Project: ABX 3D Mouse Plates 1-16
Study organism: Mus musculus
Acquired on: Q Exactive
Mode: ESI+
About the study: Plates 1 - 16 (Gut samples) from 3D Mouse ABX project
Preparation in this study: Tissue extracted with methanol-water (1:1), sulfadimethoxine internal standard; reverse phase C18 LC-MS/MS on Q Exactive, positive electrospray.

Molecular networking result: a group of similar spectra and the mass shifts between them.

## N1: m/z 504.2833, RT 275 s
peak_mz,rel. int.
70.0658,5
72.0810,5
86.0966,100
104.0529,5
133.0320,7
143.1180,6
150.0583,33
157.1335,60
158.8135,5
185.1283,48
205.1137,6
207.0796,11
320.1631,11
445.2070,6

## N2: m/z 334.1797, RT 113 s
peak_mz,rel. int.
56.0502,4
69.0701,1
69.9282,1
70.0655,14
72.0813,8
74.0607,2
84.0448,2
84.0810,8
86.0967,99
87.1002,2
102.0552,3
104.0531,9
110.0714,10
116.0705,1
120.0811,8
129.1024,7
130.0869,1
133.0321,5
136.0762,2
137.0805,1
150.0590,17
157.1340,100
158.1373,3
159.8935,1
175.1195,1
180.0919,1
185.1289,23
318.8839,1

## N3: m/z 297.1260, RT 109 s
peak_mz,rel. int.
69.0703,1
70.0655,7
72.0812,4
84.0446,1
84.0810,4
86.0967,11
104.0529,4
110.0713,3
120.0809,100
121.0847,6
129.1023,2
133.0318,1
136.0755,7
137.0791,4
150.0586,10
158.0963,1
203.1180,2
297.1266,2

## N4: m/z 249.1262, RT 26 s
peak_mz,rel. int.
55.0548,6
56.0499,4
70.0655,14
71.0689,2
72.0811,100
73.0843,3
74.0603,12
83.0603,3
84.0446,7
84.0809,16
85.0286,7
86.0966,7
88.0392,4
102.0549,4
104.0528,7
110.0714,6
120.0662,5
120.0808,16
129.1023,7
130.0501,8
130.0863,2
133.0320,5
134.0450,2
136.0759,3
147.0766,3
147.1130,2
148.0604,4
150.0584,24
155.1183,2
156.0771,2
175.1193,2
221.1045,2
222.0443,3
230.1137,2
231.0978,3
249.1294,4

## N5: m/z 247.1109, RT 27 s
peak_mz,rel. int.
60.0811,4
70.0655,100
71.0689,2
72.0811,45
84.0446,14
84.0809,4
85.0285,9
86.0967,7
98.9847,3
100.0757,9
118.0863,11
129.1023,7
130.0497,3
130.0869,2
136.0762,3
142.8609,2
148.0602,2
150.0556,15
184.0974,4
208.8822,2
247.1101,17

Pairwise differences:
N2 = N3 +H7NO (37.0537)
N3 = N4 +C4 (47.9998)
N3 = N5 +C4H2 (50.0151)
N1 = N2 +C8H14N2O2 (170.1036)

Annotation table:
N3: [M+H]+, C14H20N2O3S, CSCCC(NC(=O)C(N)Cc1ccccc1)C(=O)O, H-Phe-Met-OH [level 2]
N2: C14H28N3O4S+; most likely C14H27N3O4S as [M+H]+. No structure assigned. (p = 0.99)
N4: C10H20N2O3S, [M+H]+: CSCCC(NC(=O)C(N)C(C)C)C(=O)O or an isomer (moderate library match).
N5: The ion is C10H19N2O3S+. Class: Carboxylic acids and derivatives.
N1: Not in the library, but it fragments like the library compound (CCC(C)C(N)C(=O)NC(C(=O)NCC(=O)NC(CC(C)C)C(=O)NC(CCSC)C(=O)O)C(C)CC) offset by -42.0470 = -C3H6. 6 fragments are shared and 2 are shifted. Likely C22H41N5O6S, observed as [M+H]+. The scaffold is a hypothesis.
